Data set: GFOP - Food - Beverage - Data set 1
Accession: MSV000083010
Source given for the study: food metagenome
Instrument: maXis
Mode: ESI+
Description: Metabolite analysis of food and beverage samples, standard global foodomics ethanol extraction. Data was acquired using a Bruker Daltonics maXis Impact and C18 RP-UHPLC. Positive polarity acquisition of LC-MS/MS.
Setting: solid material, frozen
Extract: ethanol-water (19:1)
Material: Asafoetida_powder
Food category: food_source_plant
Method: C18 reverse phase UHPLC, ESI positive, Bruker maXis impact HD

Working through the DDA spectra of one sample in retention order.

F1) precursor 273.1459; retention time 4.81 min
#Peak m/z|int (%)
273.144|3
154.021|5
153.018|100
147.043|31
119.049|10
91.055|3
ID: Unknown.

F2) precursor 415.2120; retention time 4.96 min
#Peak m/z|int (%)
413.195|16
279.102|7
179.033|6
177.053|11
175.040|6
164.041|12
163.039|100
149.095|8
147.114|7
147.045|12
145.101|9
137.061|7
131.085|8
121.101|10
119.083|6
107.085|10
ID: Composition C24H31O6+; not identified further. (p = 0.99).
Fragment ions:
- m/z 107.085 C8H11+
- m/z 121.101 C9H13+
- m/z 131.085 C10H11+
- m/z 145.101 C11H13+
- m/z 149.095 C10H13O+
- m/z 179.033 C9H7O4+

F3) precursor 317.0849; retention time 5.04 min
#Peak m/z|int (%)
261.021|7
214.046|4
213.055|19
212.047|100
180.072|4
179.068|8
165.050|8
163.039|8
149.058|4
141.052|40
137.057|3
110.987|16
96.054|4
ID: Unassigned.

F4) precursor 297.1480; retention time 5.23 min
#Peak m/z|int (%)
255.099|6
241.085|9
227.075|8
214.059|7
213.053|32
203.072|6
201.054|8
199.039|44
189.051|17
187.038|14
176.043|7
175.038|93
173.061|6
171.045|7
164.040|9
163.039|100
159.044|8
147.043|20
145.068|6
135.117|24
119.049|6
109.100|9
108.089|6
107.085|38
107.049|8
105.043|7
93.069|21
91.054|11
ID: Composition C19H21O3+; not identified further. Likely class: Prenol lipids. (p = 1.00).
Fragment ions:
- m/z 91.054 C7H7+
- m/z 93.069 C7H9+
- m/z 107.049 C7H7O+ (C12H14O2 lost)
- m/z 107.085 C8H11+ (C11H10O3 lost)
- m/z 109.100 C8H13+ (C11H8O3 lost)
- m/z 119.049 C8H7O+ (C11H14O2 lost)
- m/z 135.117 C10H15+ (C9H6O3 lost)
- m/z 147.043 C9H7O2+ (C10H14O lost)
- m/z 159.044 C10H7O2+ (C9H14O lost)
- m/z 175.038 C10H7O3+ (C9H14 lost)
- m/z 187.038 C11H7O3+ (C8H14 lost)
- m/z 199.039 C12H7O3+ (C7H14 lost)
- m/z 201.054 C12H9O3+ (C7H12 lost)
- m/z 213.053 C13H9O3+ (C6H12 lost)
- m/z 241.085 C15H13O3+ (C4H8 lost)

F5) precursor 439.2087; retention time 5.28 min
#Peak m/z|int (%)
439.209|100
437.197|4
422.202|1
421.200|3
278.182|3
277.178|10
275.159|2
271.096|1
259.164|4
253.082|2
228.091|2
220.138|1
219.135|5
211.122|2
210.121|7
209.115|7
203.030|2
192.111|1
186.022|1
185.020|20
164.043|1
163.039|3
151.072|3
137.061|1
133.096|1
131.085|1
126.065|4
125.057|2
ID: Ion C24H32NaO6+, likely [M+Na]+ of C24H32O6; structure open. Likely class: Prenol lipids. (p = 0.96).
Structure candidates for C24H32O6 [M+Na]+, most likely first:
- 0.13 CC(=CC(O)CC(C)=CCOc1ccc2ccc(=O)oc2c1)CCC(O)C(C)(C)O (in silico)
- 0.12 CC(=CCOc1ccc2ccc(=O)oc2c1)CC=CC(C)(O)CCC(O)C(C)(C)O
- 0.75 something else
Fragment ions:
- m/z 125.057 C5H10NaO2+
- m/z 131.085 C10H11+
- m/z 151.072 C7H12NaO2+
- m/z 185.020 C9H6NaO3+
- m/z 203.030 C9H8NaO4+
- m/z 209.115 C10H18NaO3+
- m/z 219.135 C12H20NaO2+
- m/z 253.082 C14H14NaO3+ (C10H18O3 lost)
- m/z 271.096 C16H15O4+ (C8H17NaO2 lost)
- m/z 277.178 C15H26NaO3+ (C9H6O3 lost)
- m/z 439.209 precursor

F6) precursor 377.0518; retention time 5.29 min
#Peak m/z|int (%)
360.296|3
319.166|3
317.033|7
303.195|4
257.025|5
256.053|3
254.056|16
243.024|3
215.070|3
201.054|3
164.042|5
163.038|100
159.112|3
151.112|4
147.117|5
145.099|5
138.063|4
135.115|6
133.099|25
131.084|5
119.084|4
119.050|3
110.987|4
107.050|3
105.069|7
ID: Not annotated.

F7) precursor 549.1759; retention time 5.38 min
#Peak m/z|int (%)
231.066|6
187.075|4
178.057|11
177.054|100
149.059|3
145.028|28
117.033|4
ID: Not annotated.

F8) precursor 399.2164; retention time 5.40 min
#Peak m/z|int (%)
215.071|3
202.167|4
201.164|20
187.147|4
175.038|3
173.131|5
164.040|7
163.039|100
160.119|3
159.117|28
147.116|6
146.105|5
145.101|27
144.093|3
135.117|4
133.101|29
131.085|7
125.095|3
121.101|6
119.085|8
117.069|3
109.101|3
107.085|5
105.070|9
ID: Ion C24H31O5+, likely [M+H]+ of C24H30O5; structure open. Likely class: Coumarins and derivatives. (p = 0.94).
Structure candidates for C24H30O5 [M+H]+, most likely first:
- 0.05 Gumosin, CC1(O)C=CC2C(C)(C)C(O)CCC2(C)C1COc1ccc2ccc(=O)oc2c1
- 0.04 C=C(C)C(CCC(C)=CCCC(C)=CCOc1ccc2ccc(=O)oc2c1)OO
- 0.04 CC(=CCCC(C)=CCOc1ccc2ccc(=O)oc2c1)CC=CC(C)(C)OO
- 0.87 something else
Fragment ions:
- m/z 105.070 C8H9+
- m/z 107.085 C8H11+
- m/z 119.085 C9H11+
- m/z 121.101 C9H13+
- m/z 131.085 C10H11+
- m/z 135.117 C10H15+
- m/z 145.101 C11H13+
- m/z 147.116 C11H15+
- m/z 159.117 C12H15+
- m/z 173.131 C13H17+
- m/z 201.164 C15H21+ (C9H10O5 lost)

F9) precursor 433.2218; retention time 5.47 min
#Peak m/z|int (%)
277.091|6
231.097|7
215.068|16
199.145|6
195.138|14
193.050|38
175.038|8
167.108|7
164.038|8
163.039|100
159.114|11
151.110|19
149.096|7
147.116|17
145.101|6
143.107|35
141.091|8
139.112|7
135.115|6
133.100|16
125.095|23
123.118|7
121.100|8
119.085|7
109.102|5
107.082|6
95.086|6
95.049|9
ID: Composition C24H33O7+; not identified further. (p = 0.99).
Fragment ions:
- m/z 95.049 C6H7O+
- m/z 95.086 C7H11+
- m/z 119.085 C9H11+
- m/z 121.100 C9H13+
- m/z 125.095 C8H13O+
- m/z 139.112 C9H15O+
- m/z 141.091 C8H13O2+
- m/z 143.107 C8H15O2+
- m/z 145.101 C11H13+
- m/z 147.116 C11H15+
- m/z 149.096 C10H13O+
- m/z 151.110 C10H15O+
- m/z 175.038 C10H7O3+
- m/z 193.050 C10H9O4+
- m/z 195.138 C12H19O2+

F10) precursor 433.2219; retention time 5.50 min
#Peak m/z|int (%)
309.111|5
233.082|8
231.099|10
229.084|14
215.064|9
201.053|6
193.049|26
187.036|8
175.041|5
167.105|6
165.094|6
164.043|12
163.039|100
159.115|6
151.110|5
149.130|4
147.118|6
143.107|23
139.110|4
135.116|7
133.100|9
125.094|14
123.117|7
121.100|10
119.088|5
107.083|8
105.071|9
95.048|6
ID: Composition C24H33O7+; not identified further. (p = 0.99).
Fragment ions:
- m/z 95.048 C6H7O+
- m/z 105.071 C8H9+
- m/z 123.117 C9H15+
- m/z 135.116 C10H15+
- m/z 143.107 C8H15O2+
- m/z 193.049 C10H9O4+
- m/z 229.084 C14H13O3+

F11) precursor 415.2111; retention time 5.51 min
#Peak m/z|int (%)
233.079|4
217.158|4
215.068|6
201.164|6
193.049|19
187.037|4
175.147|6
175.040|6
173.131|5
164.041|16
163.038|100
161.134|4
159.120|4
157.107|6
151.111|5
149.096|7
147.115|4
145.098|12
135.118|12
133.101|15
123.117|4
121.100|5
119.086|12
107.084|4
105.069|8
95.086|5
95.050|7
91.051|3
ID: Composition C24H31O6+; not identified further. (p = 1.00).
Fragment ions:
- m/z 95.050 C6H7O+
- m/z 105.069 C8H9+
- m/z 107.084 C8H11+
- m/z 119.086 C9H11+
- m/z 149.096 C10H13O+
- m/z 151.111 C10H15O+
- m/z 173.131 C13H17+
- m/z 175.147 C13H19+
- m/z 193.049 C10H9O4+
- m/z 201.164 C15H21+

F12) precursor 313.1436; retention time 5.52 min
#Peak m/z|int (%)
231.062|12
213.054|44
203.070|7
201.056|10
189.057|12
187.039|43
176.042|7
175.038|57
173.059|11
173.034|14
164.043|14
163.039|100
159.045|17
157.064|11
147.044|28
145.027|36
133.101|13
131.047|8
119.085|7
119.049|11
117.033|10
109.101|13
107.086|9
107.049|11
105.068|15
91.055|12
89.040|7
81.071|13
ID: Composition C19H21O4+; not identified further. (p = 1.00).
Fragment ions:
- m/z 91.055 C7H7+
- m/z 107.049 C7H7O+
- m/z 107.086 C8H11+
- m/z 109.101 C8H13+
- m/z 117.033 C8H5O+ (C11H16O3 lost)
- m/z 119.049 C8H7O+ (C11H14O3 lost)
- m/z 119.085 C9H11+ (C10H10O4 lost)
- m/z 145.027 C9H5O2+ (C10H16O2 lost)
- m/z 147.044 C9H7O2+ (C10H14O2 lost)
- m/z 157.064 C11H9O+ (C8H12O3 lost)
- m/z 173.059 C11H9O2+ (C8H12O2 lost)
- m/z 175.038 C10H7O3+ (C9H14O lost)
- m/z 187.039 C11H7O3+ (C8H14O lost)
- m/z 203.070 C12H11O3+ (C7H10O lost)
- m/z 213.054 C13H9O3+ (C6H12O lost)

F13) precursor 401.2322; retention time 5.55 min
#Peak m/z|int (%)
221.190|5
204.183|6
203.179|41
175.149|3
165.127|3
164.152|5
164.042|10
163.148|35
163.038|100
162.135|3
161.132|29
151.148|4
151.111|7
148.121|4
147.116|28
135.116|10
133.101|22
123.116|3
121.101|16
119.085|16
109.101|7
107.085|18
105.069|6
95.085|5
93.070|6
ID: 7-[(2,6-dihydroxy-2,5,5,8a-tetramethyl-3,4,4a,6,7,8-hexahydro-1H-naphthalen-1-yl)methoxy]chromen-2-one, C24H32O5, [M+H]+, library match (level 2). SMILES CC1(O)CCC2C(C)(C)C(O)CCC2(C)C1COc1ccc2ccc(=O)oc2c1. Compound class: Phenylpropanoids and polyketides / Coumarins and derivatives.
Fragment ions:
- m/z 93.070 C7H9+
- m/z 95.085 C7H11+
- m/z 105.069 C8H9+
- m/z 107.085 C8H11+
- m/z 109.101 C8H13+
- m/z 119.085 C9H11+
- m/z 121.101 C9H13+
- m/z 123.116 C9H15+
- m/z 135.116 C10H15+
- m/z 147.116 C11H15+
- m/z 151.111 C10H15O+
- m/z 151.148 C11H19+
- m/z 161.132 C12H17+
- m/z 163.148 C12H19+
- m/z 203.179 C15H23+ (C9H10O5 lost)
- m/z 221.190 C15H25O+ (C9H8O4 lost)

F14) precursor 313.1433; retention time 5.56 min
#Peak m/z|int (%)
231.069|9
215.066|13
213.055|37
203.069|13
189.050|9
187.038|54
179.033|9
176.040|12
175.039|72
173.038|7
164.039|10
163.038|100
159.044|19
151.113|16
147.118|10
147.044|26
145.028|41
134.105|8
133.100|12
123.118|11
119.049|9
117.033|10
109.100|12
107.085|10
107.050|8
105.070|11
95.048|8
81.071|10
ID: Composition C19H21O4+; not identified further. (p = 1.00).
Fragment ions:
- m/z 95.048 C6H7O+
- m/z 105.070 C8H9+
- m/z 107.085 C8H11+
- m/z 109.100 C8H13+
- m/z 117.033 C8H5O+ (C11H16O3 lost)
- m/z 119.049 C8H7O+ (C11H14O3 lost)
- m/z 145.028 C9H5O2+ (C10H16O2 lost)
- m/z 147.044 C9H7O2+ (C10H14O2 lost)
- m/z 159.044 C10H7O2+ (C9H14O2 lost)
- m/z 175.039 C10H7O3+ (C9H14O lost)
- m/z 179.033 C9H7O4+ (C10H14 lost)
- m/z 187.038 C11H7O3+ (C8H14O lost)
- m/z 203.069 C12H11O3+ (C7H10O lost)
- m/z 213.055 C13H9O3+ (C6H12O lost)

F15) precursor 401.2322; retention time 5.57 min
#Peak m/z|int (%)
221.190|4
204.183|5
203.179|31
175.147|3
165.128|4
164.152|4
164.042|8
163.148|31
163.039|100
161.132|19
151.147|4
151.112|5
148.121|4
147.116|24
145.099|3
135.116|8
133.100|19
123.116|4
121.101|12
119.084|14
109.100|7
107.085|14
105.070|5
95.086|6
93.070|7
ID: Putatively 7-[(2,6-dihydroxy-2,5,5,8a-tetramethyl-3,4,4a,6,7,8-hexahydro-1H-naphthalen-1-yl)methoxy]chromen-2-one (C24H32O5, [M+H]+): CC1(O)CCC2C(C)(C)C(O)CCC2(C)C1COc1ccc2ccc(=O)oc2c1. Belongs to Phenylpropanoids and polyketides > Coumarins and derivatives.
Fragment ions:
- m/z 93.070 C7H9+
- m/z 95.086 C7H11+
- m/z 105.070 C8H9+
- m/z 107.085 C8H11+
- m/z 109.100 C8H13+
- m/z 119.084 C9H11+
- m/z 121.101 C9H13+
- m/z 123.116 C9H15+
- m/z 135.116 C10H15+
- m/z 147.116 C11H15+
- m/z 151.112 C10H15O+
- m/z 161.132 C12H17+
- m/z 163.148 C12H19+
- m/z 203.179 C15H23+ (C9H10O5 lost)
- m/z 221.190 C15H25O+ (C9H8O4 lost)

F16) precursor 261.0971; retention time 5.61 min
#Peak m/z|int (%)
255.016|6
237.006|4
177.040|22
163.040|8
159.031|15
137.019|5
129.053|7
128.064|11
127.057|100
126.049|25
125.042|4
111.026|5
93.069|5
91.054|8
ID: Unassigned.

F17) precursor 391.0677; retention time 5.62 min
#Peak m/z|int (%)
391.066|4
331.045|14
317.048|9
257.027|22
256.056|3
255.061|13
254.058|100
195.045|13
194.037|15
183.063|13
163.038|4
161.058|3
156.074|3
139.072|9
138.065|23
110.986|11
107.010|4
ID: Not annotated.

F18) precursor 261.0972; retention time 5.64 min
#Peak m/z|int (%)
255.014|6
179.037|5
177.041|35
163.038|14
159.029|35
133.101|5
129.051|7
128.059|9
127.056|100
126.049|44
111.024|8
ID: Not annotated.

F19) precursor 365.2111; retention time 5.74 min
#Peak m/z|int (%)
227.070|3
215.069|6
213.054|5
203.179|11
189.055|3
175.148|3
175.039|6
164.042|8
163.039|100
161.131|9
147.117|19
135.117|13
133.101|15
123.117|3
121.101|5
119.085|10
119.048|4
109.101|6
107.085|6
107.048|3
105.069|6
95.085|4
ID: Composition C24H29O3+; not identified further. (p = 1.00).
Fragment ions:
- m/z 95.085 C7H11+
- m/z 105.069 C8H9+
- m/z 107.085 C8H11+
- m/z 109.101 C8H13+
- m/z 119.085 C9H11+
- m/z 121.101 C9H13+
- m/z 135.117 C10H15+
- m/z 147.117 C11H15+
- m/z 161.131 C12H17+
- m/z 175.039 C10H7O3+ (C14H22 lost)
- m/z 203.179 C15H23+ (C9H6O3 lost)
- m/z 213.054 C13H9O3+ (C11H20 lost)
- m/z 215.069 C13H11O3+ (C11H18 lost)

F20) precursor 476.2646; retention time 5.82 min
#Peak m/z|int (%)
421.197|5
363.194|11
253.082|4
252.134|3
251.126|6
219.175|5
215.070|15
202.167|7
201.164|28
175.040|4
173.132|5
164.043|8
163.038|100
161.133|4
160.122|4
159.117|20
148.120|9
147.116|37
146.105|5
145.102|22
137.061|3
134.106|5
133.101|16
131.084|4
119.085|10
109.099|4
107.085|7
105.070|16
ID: Ion C26H38NO7+, likely [M+NH4]+ of C26H34O7; structure open. (p = 0.98).
Fragment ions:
- m/z 105.070 C8H9+
- m/z 107.085 C8H11+
- m/z 119.085 C9H11+
- m/z 145.102 C11H13+
- m/z 147.116 C11H15+
- m/z 159.117 C12H15+
- m/z 173.132 C13H17+
- m/z 201.164 C15H21+
- m/z 215.070 C13H11O3+
- m/z 363.194 C24H27O3+ (C2H11NO4 lost)

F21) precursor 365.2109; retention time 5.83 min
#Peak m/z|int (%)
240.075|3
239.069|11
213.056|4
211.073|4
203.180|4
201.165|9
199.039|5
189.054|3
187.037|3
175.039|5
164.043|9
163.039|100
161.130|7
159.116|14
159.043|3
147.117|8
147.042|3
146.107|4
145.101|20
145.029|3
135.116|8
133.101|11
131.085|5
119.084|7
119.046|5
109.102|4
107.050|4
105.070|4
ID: Composition C24H29O3+; not identified further. (p = 1.00).
Fragment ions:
- m/z 105.070 C8H9+
- m/z 131.085 C10H11+
- m/z 135.116 C10H15+
- m/z 145.101 C11H13+
- m/z 147.117 C11H15+
- m/z 159.116 C12H15+
- m/z 175.039 C10H7O3+ (C14H22 lost)
- m/z 199.039 C12H7O3+ (C12H22 lost)
- m/z 239.069 C15H11O3+ (C9H18 lost)

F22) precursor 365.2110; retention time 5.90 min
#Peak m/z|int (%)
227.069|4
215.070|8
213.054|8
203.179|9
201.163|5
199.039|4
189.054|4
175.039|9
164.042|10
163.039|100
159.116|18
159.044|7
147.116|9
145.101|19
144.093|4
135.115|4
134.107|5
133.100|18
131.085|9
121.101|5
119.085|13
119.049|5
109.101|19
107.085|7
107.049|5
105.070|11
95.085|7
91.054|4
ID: Composition C24H29O3+; not identified further. (p = 1.00).
Fragment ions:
- m/z 95.085 C7H11+
- m/z 105.070 C8H9+
- m/z 107.049 C7H7O+
- m/z 107.085 C8H11+
- m/z 109.101 C8H13+
- m/z 119.049 C8H7O+
- m/z 119.085 C9H11+
- m/z 121.101 C9H13+
- m/z 131.085 C10H11+
- m/z 145.101 C11H13+
- m/z 147.116 C11H15+
- m/z 159.044 C10H7O2+
- m/z 159.116 C12H15+
- m/z 175.039 C10H7O3+ (C14H22 lost)
- m/z 199.039 C12H7O3+ (C12H22 lost)
- m/z 201.163 C15H21+ (C9H8O3 lost)
- m/z 203.179 C15H23+ (C9H6O3 lost)
- m/z 213.054 C13H9O3+ (C11H20 lost)
- m/z 215.070 C13H11O3+ (C11H18 lost)
- m/z 227.069 C14H11O3+ (C10H18 lost)
